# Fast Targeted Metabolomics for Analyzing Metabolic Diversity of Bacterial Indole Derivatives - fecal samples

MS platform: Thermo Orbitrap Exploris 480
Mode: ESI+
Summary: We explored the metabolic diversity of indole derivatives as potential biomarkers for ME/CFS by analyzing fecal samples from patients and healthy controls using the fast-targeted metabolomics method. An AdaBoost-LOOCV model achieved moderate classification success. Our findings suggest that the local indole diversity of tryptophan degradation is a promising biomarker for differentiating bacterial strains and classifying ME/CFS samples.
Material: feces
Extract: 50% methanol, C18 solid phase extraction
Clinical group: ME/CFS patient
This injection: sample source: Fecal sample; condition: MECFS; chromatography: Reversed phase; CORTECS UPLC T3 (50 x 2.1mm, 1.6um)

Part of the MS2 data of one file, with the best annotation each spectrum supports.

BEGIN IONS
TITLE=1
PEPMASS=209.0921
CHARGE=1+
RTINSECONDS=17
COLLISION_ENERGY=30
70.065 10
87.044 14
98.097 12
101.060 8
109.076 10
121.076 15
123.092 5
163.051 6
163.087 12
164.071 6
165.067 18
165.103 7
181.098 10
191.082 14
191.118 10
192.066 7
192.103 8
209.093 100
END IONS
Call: Likely formula C10H12N2O3 ([M+H]+, ion C10H13N2O3+). Estimated probability 0.80.
Peak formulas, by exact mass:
- 209.093 C10H13N2O3+ (precursor)
- 192.066 C10H10NO3+ (loss of NH3)
- 191.082 C10H11N2O2+ (loss of H2O)
- 181.098 C9H13N2O2+ (loss of CO)
- 165.103 C9H13N2O+ (loss of CO2)
- 165.067 C8H9N2O2+ (loss of C2H4O)
- 164.071 C9H10NO2+ (loss of CH3NO)
- 163.087 C9H11N2O+ (loss of CH2O2)
- 163.051 C8H7N2O2+ (loss of C2H6O)
- 123.092 C7H11N2+ (loss of C3H2O3)
- 121.076 C7H9N2+ (loss of C3H4O3)
- 109.076 C6H9N2+
- 101.060 C5H9O2+
- 87.044 C4H7O2+
- 70.065 C4H8N+

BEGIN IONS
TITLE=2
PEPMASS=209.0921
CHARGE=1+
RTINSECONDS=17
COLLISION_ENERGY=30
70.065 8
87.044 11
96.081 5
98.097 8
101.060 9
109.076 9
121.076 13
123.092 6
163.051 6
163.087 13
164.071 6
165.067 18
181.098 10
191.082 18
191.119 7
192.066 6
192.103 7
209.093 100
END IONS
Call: Likely formula C10H12N2O3 ([M+H]+, ion C10H13N2O3+). Estimated probability 0.87.
Peak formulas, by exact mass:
- 209.093 C10H13N2O3+ (precursor)
- 192.066 C10H10NO3+ (loss of NH3)
- 191.082 C10H11N2O2+ (loss of H2O)
- 181.098 C9H13N2O2+ (loss of CO)
- 165.067 C8H9N2O2+ (loss of C2H4O)
- 164.071 C9H10NO2+ (loss of CH3NO)
- 163.087 C9H11N2O+ (loss of CH2O2)
- 163.051 C8H7N2O2+ (loss of C2H6O)
- 123.092 C7H11N2+ (loss of C3H2O3)
- 121.076 C7H9N2+ (loss of C3H4O3)
- 109.076 C6H9N2+
- 101.060 C5H9O2+
- 96.081 C6H10N+
- 87.044 C4H7O2+
- 70.065 C4H8N+

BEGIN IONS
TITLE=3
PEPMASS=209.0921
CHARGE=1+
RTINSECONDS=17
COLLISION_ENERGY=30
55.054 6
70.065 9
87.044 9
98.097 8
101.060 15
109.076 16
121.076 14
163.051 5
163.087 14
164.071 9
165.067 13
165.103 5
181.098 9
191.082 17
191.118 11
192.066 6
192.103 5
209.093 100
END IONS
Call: Likely formula C10H12N2O3 ([M+H]+, ion C10H13N2O3+). Estimated probability 0.88.
Peak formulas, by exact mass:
- 209.093 C10H13N2O3+ (precursor)
- 192.066 C10H10NO3+ (loss of NH3)
- 191.082 C10H11N2O2+ (loss of H2O)
- 181.098 C9H13N2O2+ (loss of CO)
- 165.103 C9H13N2O+ (loss of CO2)
- 165.067 C8H9N2O2+ (loss of C2H4O)
- 164.071 C9H10NO2+ (loss of CH3NO)
- 163.087 C9H11N2O+ (loss of CH2O2)
- 163.051 C8H7N2O2+ (loss of C2H6O)
- 121.076 C7H9N2+ (loss of C3H4O3)
- 109.076 C6H9N2+
- 101.060 C5H9O2+
- 87.044 C4H7O2+
- 70.065 C4H8N+
- 55.054 C4H7+

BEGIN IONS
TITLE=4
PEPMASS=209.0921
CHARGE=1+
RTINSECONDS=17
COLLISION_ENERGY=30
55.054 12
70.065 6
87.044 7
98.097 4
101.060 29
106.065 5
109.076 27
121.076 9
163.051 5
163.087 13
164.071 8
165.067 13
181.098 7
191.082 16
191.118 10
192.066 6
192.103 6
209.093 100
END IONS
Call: Likely formula C10H12N2O3 ([M+H]+, ion C10H13N2O3+). Estimated probability 0.89.
Peak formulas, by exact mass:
- 209.093 C10H13N2O3+ (precursor)
- 192.066 C10H10NO3+ (loss of NH3)
- 191.082 C10H11N2O2+ (loss of H2O)
- 181.098 C9H13N2O2+ (loss of CO)
- 165.067 C8H9N2O2+ (loss of C2H4O)
- 164.071 C9H10NO2+ (loss of CH3NO)
- 163.087 C9H11N2O+ (loss of CH2O2)
- 163.051 C8H7N2O2+ (loss of C2H6O)
- 121.076 C7H9N2+ (loss of C3H4O3)
- 109.076 C6H9N2+
- 106.065 C7H8N+
- 101.060 C5H9O2+
- 87.044 C4H7O2+
- 70.065 C4H8N+
- 55.054 C4H7+

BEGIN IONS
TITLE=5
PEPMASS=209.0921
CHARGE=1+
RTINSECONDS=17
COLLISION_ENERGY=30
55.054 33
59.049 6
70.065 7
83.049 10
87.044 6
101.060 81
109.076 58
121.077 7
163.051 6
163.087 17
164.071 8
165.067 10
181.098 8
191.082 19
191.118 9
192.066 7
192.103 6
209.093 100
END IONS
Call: Likely formula C10H12N2O3 ([M+H]+, ion C10H13N2O3+). Estimated probability 0.88.
Peak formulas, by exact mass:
- 209.093 C10H13N2O3+ (precursor)
- 192.066 C10H10NO3+ (loss of NH3)
- 191.082 C10H11N2O2+ (loss of H2O)
- 181.098 C9H13N2O2+ (loss of CO)
- 165.067 C8H9N2O2+ (loss of C2H4O)
- 164.071 C9H10NO2+ (loss of CH3NO)
- 163.087 C9H11N2O+ (loss of CH2O2)
- 163.051 C8H7N2O2+ (loss of C2H6O)
- 121.077 C7H9N2+ (loss of C3H4O3)
- 109.076 C6H9N2+
- 101.060 C5H9O2+
- 87.044 C4H7O2+
- 83.049 C5H7O+
- 70.065 C4H8N+
- 59.049 C3H7O+
- 55.054 C4H7+

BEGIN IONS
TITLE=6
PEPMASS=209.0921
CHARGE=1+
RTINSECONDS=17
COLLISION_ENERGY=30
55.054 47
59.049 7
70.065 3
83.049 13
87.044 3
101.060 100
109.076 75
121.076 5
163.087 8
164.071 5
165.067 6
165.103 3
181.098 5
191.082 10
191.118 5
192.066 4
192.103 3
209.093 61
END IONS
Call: Likely formula C10H12N2O3 ([M+H]+, ion C10H13N2O3+). Estimated probability 0.86.
Peak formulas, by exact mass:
- 209.093 C10H13N2O3+ (precursor)
- 192.066 C10H10NO3+ (loss of NH3)
- 191.082 C10H11N2O2+ (loss of H2O)
- 181.098 C9H13N2O2+ (loss of CO)
- 165.067 C8H9N2O2+ (loss of C2H4O)
- 164.071 C9H10NO2+ (loss of CH3NO)
- 163.087 C9H11N2O+ (loss of CH2O2)
- 121.076 C7H9N2+ (loss of C3H4O3)
- 109.076 C6H9N2+
- 101.060 C5H9O2+
- 83.049 C5H7O+
- 59.049 C3H7O+
- 55.054 C4H7+

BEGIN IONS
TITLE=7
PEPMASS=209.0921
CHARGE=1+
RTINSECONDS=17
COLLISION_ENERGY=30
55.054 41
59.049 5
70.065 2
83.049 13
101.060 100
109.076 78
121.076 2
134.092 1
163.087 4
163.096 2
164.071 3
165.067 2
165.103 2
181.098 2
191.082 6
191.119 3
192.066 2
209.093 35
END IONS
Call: Likely formula C10H12N2O3 ([M+H]+, ion C10H13N2O3+). Estimated probability 0.86.
Peak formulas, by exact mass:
- 209.093 C10H13N2O3+ (precursor)
- 191.082 C10H11N2O2+ (loss of H2O)
- 163.087 C9H11N2O+ (loss of CH2O2)
- 109.076 C6H9N2+
- 101.060 C5H9O2+
- 83.049 C5H7O+
- 59.049 C3H7O+
- 55.054 C4H7+

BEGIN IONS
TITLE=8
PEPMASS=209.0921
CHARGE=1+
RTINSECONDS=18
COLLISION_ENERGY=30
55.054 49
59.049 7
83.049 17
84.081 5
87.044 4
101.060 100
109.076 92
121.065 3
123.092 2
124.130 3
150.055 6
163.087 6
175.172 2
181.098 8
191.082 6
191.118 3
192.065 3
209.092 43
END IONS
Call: Likely formula C10H12N2O3 ([M+H]+, ion C10H13N2O3+). Estimated probability 0.82.
Peak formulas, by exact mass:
- 209.092 C10H13N2O3+ (precursor)
- 191.082 C10H11N2O2+ (loss of H2O)
- 181.098 C9H13N2O2+ (loss of CO)
- 163.087 C9H11N2O+ (loss of CH2O2)
- 150.055 C8H8NO2+ (loss of C2H5NO)
- 109.076 C6H9N2+
- 101.060 C5H9O2+
- 87.044 C4H7O2+
- 84.081 C5H10N+
- 83.049 C5H7O+
- 59.049 C3H7O+
- 55.054 C4H7+

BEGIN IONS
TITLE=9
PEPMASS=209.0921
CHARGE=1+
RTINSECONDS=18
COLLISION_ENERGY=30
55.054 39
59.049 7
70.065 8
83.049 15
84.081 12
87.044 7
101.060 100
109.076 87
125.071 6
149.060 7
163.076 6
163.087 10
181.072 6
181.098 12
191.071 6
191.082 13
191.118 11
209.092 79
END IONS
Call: Likely formula C10H12N2O3 ([M+H]+, ion C10H13N2O3+). Estimated probability 0.81.
Peak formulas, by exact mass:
- 209.092 C10H13N2O3+ (precursor)
- 191.082 C10H11N2O2+ (loss of H2O)
- 181.098 C9H13N2O2+ (loss of CO)
- 163.087 C9H11N2O+ (loss of CH2O2)
- 149.060 C9H9O2+ (loss of CH4N2O)
- 125.071 C6H9N2O+ (loss of C4H4O2)
- 109.076 C6H9N2+
- 101.060 C5H9O2+
- 87.044 C4H7O2+
- 84.081 C5H10N+
- 83.049 C5H7O+
- 70.065 C4H8N+
- 59.049 C3H7O+
- 55.054 C4H7+

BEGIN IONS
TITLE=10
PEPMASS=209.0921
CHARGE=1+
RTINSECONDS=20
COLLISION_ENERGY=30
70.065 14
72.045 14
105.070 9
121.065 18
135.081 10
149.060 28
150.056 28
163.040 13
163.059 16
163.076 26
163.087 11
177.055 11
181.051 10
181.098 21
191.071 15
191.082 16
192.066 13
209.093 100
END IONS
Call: Likely formula C10H12N2O3 ([M+H]+, ion C10H13N2O3+). Estimated probability 0.78.
Peak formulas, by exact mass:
- 209.093 C10H13N2O3+ (precursor)
- 192.066 C10H10NO3+ (loss of NH3)
- 191.082 C10H11N2O2+ (loss of H2O)
- 181.098 C9H13N2O2+ (loss of CO)
- 163.087 C9H11N2O+ (loss of CH2O2)
- 163.040 C9H7O3+ (loss of CH6N2)
- 150.056 C8H8NO2+ (loss of C2H5NO)
- 149.060 C9H9O2+ (loss of CH4N2O)
- 135.081 C9H11O+ (loss of CH2N2O2)
- 121.065 C8H9O+ (loss of C2H4N2O2)
- 105.070 C8H9+
- 72.045 C3H6NO+
- 70.065 C4H8N+

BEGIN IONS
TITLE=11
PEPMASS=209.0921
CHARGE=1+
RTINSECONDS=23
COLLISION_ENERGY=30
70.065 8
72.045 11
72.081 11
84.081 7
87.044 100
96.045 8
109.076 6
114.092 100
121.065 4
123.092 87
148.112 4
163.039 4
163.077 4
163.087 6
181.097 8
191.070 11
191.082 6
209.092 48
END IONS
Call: Tentative composition C10H13N2O3+. Estimated probability 0.86.
Peak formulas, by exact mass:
- 209.092 C10H13N2O3+ (precursor)
- 191.082 C10H11N2O2+ (loss of H2O)
- 181.097 C9H13N2O2+ (loss of CO)
- 163.087 C9H11N2O+ (loss of CH2O2)
- 123.092 C7H11N2+ (loss of C3H2O3)
- 109.076 C6H9N2+
- 96.045 C5H6NO+
- 87.044 C4H7O2+
- 84.081 C5H10N+
- 72.081 C4H10N+
- 72.045 C3H6NO+
- 70.065 C4H8N+

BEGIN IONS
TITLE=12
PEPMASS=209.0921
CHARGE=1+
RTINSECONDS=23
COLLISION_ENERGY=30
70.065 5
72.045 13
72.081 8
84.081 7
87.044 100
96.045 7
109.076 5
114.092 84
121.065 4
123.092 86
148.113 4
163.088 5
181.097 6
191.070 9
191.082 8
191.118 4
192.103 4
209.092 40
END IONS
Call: Tentative composition C10H13N2O3+. Estimated probability 0.86.
Peak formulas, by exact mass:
- 209.092 C10H13N2O3+ (precursor)
- 191.082 C10H11N2O2+ (loss of H2O)
- 181.097 C9H13N2O2+ (loss of CO)
- 163.088 C9H11N2O+ (loss of CH2O2)
- 123.092 C7H11N2+ (loss of C3H2O3)
- 109.076 C6H9N2+
- 96.045 C5H6NO+
- 87.044 C4H7O2+
- 84.081 C5H10N+
- 72.081 C4H10N+
- 72.045 C3H6NO+
- 70.065 C4H8N+

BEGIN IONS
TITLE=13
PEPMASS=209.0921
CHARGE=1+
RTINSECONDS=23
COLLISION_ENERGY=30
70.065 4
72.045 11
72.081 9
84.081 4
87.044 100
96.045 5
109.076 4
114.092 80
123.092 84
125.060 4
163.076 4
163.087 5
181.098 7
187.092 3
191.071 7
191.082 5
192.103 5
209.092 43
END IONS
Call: Tentative composition C10H13N2O3+. Estimated probability 0.86.
Peak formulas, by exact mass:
- 209.092 C10H13N2O3+ (precursor)
- 191.082 C10H11N2O2+ (loss of H2O)
- 181.098 C9H13N2O2+ (loss of CO)
- 163.087 C9H11N2O+ (loss of CH2O2)
- 123.092 C7H11N2+ (loss of C3H2O3)
- 96.045 C5H6NO+
- 87.044 C4H7O2+
- 84.081 C5H10N+
- 72.081 C4H10N+
- 72.045 C3H6NO+
- 70.065 C4H8N+

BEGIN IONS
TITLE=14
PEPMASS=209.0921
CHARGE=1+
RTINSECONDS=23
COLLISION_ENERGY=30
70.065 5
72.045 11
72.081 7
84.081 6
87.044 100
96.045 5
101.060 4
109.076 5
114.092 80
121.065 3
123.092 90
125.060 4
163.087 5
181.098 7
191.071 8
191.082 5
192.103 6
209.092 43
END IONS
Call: Tentative composition C10H13N2O3+. Estimated probability 0.86.
Peak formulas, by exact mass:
- 209.092 C10H13N2O3+ (precursor)
- 191.082 C10H11N2O2+ (loss of H2O)
- 181.098 C9H13N2O2+ (loss of CO)
- 163.087 C9H11N2O+ (loss of CH2O2)
- 123.092 C7H11N2+ (loss of C3H2O3)
- 109.076 C6H9N2+
- 101.060 C5H9O2+
- 96.045 C5H6NO+
- 87.044 C4H7O2+
- 84.081 C5H10N+
- 72.081 C4H10N+
- 72.045 C3H6NO+
- 70.065 C4H8N+

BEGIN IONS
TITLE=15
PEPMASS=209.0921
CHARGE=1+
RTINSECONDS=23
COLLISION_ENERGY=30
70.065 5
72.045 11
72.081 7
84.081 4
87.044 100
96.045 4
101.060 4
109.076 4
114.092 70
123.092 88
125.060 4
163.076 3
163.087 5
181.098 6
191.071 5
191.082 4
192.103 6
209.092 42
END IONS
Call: Likely formula C10H12N2O3 ([M+H]+, ion C10H13N2O3+). Estimated probability 0.71.
Peak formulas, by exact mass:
- 209.092 C10H13N2O3+ (precursor)
- 181.098 C9H13N2O2+ (loss of CO)
- 163.087 C9H11N2O+ (loss of CH2O2)
- 123.092 C7H11N2+ (loss of C3H2O3)
- 109.076 C6H9N2+
- 96.045 C5H6NO+
- 87.044 C4H7O2+
- 84.081 C5H10N+
- 72.081 C4H10N+
- 72.045 C3H6NO+
- 70.065 C4H8N+

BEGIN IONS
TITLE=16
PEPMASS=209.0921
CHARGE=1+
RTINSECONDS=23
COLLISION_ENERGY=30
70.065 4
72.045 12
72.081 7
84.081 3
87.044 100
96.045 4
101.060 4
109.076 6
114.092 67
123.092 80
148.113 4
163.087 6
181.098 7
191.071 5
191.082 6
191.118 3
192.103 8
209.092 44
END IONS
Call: Tentative composition C10H13N2O3+. Estimated probability 0.83.
Peak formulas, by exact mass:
- 209.092 C10H13N2O3+ (precursor)
- 191.082 C10H11N2O2+ (loss of H2O)
- 181.098 C9H13N2O2+ (loss of CO)
- 163.087 C9H11N2O+ (loss of CH2O2)
- 123.092 C7H11N2+ (loss of C3H2O3)
- 109.076 C6H9N2+
- 101.060 C5H9O2+
- 96.045 C5H6NO+
- 87.044 C4H7O2+
- 72.081 C4H10N+
- 72.045 C3H6NO+

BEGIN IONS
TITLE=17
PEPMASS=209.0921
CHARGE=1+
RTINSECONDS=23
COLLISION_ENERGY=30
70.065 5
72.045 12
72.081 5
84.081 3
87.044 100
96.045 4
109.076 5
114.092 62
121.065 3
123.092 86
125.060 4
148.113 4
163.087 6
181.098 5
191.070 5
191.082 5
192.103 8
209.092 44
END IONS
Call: Tentative composition C10H13N2O3+. Estimated probability 0.83.
Peak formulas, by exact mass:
- 209.092 C10H13N2O3+ (precursor)
- 191.082 C10H11N2O2+ (loss of H2O)
- 181.098 C9H13N2O2+ (loss of CO)
- 163.087 C9H11N2O+ (loss of CH2O2)
- 123.092 C7H11N2+ (loss of C3H2O3)
- 109.076 C6H9N2+
- 87.044 C4H7O2+
- 72.081 C4H10N+
- 72.045 C3H6NO+
- 70.065 C4H8N+

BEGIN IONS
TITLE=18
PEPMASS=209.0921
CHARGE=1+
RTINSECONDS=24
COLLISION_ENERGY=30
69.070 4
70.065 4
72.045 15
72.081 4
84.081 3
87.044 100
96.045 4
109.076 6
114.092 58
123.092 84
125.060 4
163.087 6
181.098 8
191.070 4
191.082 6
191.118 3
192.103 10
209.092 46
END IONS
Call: Likely formula C10H12N2O3 ([M+H]+, ion C10H13N2O3+). Estimated probability 0.73.
Peak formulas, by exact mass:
- 209.092 C10H13N2O3+ (precursor)
- 181.098 C9H13N2O2+ (loss of CO)
- 163.087 C9H11N2O+ (loss of CH2O2)
- 123.092 C7H11N2+ (loss of C3H2O3)
- 109.076 C6H9N2+
- 87.044 C4H7O2+
- 72.081 C4H10N+
- 72.045 C3H6NO+

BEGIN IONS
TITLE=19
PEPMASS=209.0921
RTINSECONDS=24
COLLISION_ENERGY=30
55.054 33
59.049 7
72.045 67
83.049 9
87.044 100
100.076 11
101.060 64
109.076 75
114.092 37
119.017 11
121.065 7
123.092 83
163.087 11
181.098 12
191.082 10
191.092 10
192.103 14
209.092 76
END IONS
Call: No annotation.

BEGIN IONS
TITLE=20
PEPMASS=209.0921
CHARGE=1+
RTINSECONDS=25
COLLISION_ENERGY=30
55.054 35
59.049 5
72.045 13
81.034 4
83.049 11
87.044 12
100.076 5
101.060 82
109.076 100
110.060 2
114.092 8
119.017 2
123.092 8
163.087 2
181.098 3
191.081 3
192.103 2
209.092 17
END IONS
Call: Likely formula C10H12N2O3 ([M+H]+, ion C10H13N2O3+). Estimated probability 0.73.
Peak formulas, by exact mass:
- 209.092 C10H13N2O3+ (precursor)
- 123.092 C7H11N2+ (loss of C3H2O3)
- 109.076 C6H9N2+
- 101.060 C5H9O2+
- 100.076 C5H10NO+
- 87.044 C4H7O2+
- 83.049 C5H7O+
- 81.034 C5H5O+
- 72.045 C3H6NO+
- 59.049 C3H7O+
- 55.054 C4H7+

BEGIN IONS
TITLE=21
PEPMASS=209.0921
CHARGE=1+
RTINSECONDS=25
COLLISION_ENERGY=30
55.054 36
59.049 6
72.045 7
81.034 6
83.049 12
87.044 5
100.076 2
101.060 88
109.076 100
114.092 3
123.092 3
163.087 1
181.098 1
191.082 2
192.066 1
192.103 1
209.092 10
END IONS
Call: Likely formula C10H12N2O3 ([M+H]+, ion C10H13N2O3+). Estimated probability 0.74.
Peak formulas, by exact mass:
- 209.092 C10H13N2O3+ (precursor)
- 109.076 C6H9N2+
- 101.060 C5H9O2+
- 87.044 C4H7O2+
- 83.049 C5H7O+
- 81.034 C5H5O+
- 72.045 C3H6NO+
- 59.049 C3H7O+
- 55.054 C4H7+

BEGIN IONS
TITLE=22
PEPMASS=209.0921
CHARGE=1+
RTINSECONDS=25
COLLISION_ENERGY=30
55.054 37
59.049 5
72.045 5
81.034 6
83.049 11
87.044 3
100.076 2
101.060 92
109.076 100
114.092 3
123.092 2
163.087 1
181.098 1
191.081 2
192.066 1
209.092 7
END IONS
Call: Likely formula C10H12N2O3 ([M+H]+, ion C10H13N2O3+). Estimated probability 0.74.
Peak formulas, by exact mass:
- 209.092 C10H13N2O3+ (precursor)
- 109.076 C6H9N2+
- 101.060 C5H9O2+
- 83.049 C5H7O+
- 81.034 C5H5O+
- 72.045 C3H6NO+
- 59.049 C3H7O+
- 55.054 C4H7+

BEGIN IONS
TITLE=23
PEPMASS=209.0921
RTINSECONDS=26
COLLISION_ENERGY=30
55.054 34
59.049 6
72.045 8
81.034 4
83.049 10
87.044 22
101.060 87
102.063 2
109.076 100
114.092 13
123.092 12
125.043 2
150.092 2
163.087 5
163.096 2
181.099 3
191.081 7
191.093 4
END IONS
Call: Not annotated.

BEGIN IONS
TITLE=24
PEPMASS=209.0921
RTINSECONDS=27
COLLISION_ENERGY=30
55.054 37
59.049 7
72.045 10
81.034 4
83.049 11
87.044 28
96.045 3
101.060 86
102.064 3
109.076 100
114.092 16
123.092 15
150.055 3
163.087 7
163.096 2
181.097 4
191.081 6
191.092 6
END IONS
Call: No annotation.

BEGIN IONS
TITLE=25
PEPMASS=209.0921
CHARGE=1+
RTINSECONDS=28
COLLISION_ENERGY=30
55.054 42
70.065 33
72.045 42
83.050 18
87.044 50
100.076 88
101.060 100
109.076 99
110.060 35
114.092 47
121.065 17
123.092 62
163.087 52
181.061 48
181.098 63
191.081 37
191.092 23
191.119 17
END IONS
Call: Likely formula C10H12N2O3 ([M+H]+, ion C10H13N2O3+). Estimated probability 0.85.
Peak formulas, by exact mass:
- 181.098 C9H13N2O2+ (loss of CO)
- 181.061 C8H9N2O3+ (loss of C2H4)
- 163.087 C9H11N2O+ (loss of CH2O2)
- 123.092 C7H11N2+ (loss of C3H2O3)
- 121.065 C8H9O+ (loss of C2H4N2O2)
- 110.060 C6H8NO+ (loss of C4H5NO2)
- 109.076 C6H9N2+
- 101.060 C5H9O2+
- 100.076 C5H10NO+
- 87.044 C4H7O2+
- 83.050 C5H7O+
- 72.045 C3H6NO+
- 70.065 C4H8N+
- 55.054 C4H7+

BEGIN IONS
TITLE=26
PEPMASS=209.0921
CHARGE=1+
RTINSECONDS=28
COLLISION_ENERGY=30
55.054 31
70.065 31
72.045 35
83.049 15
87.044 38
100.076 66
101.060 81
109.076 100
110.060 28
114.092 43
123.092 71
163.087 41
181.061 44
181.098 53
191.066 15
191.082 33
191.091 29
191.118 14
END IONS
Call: Likely formula C10H12N2O3 ([M+H]+, ion C10H13N2O3+). Estimated probability 0.86.
Peak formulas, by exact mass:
- 191.082 C10H11N2O2+ (loss of H2O)
- 181.098 C9H13N2O2+ (loss of CO)
- 181.061 C8H9N2O3+ (loss of C2H4)
- 163.087 C9H11N2O+ (loss of CH2O2)
- 123.092 C7H11N2+ (loss of C3H2O3)
- 110.060 C6H8NO+ (loss of C4H5NO2)
- 109.076 C6H9N2+
- 101.060 C5H9O2+
- 100.076 C5H10NO+
- 87.044 C4H7O2+
- 83.049 C5H7O+
- 72.045 C3H6NO+
- 70.065 C4H8N+
- 55.054 C4H7+

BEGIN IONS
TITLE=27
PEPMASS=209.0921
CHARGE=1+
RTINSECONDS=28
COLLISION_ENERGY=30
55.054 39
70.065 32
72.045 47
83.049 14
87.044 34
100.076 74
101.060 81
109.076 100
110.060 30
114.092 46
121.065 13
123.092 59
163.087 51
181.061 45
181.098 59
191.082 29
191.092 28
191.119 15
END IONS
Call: Likely formula C10H12N2O3 ([M+H]+, ion C10H13N2O3+). Estimated probability 0.86.
Peak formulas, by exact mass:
- 191.082 C10H11N2O2+ (loss of H2O)
- 181.098 C9H13N2O2+ (loss of CO)
- 181.061 C8H9N2O3+ (loss of C2H4)
- 163.087 C9H11N2O+ (loss of CH2O2)
- 123.092 C7H11N2+ (loss of C3H2O3)
- 121.065 C8H9O+ (loss of C2H4N2O2)
- 110.060 C6H8NO+ (loss of C4H5NO2)
- 109.076 C6H9N2+
- 101.060 C5H9O2+
- 100.076 C5H10NO+
- 87.044 C4H7O2+
- 83.049 C5H7O+
- 72.045 C3H6NO+
- 70.065 C4H8N+
- 55.054 C4H7+

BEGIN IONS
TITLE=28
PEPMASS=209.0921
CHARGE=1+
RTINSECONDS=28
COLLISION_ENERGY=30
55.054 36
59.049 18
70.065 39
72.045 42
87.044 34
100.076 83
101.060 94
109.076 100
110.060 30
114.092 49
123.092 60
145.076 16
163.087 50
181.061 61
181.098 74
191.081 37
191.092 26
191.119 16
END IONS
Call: Likely formula C10H12N2O3 ([M+H]+, ion C10H13N2O3+). Estimated probability 0.85.
Peak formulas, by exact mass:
- 181.098 C9H13N2O2+ (loss of CO)
- 181.061 C8H9N2O3+ (loss of C2H4)
- 163.087 C9H11N2O+ (loss of CH2O2)
- 145.076 C9H9N2+ (loss of CH2O2 + H2O)
- 123.092 C7H11N2+ (loss of C3H2O3)
- 110.060 C6H8NO+ (loss of C4H5NO2)
- 109.076 C6H9N2+
- 101.060 C5H9O2+
- 100.076 C5H10NO+
- 87.044 C4H7O2+
- 72.045 C3H6NO+
- 70.065 C4H8N+
- 59.049 C3H7O+
- 55.054 C4H7+

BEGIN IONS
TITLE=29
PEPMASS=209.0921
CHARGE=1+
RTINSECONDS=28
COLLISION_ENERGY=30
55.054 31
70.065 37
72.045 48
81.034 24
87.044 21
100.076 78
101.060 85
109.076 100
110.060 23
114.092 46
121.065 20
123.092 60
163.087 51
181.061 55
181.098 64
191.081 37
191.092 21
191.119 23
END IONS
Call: Likely formula C10H12N2O3 ([M+H]+, ion C10H13N2O3+). Estimated probability 0.86.
Peak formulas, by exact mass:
- 181.098 C9H13N2O2+ (loss of CO)
- 181.061 C8H9N2O3+ (loss of C2H4)
- 163.087 C9H11N2O+ (loss of CH2O2)
- 123.092 C7H11N2+ (loss of C3H2O3)
- 121.065 C8H9O+ (loss of C2H4N2O2)
- 110.060 C6H8NO+ (loss of C4H5NO2)
- 109.076 C6H9N2+
- 101.060 C5H9O2+
- 100.076 C5H10NO+
- 87.044 C4H7O2+
- 81.034 C5H5O+
- 72.045 C3H6NO+
- 70.065 C4H8N+
- 55.054 C4H7+
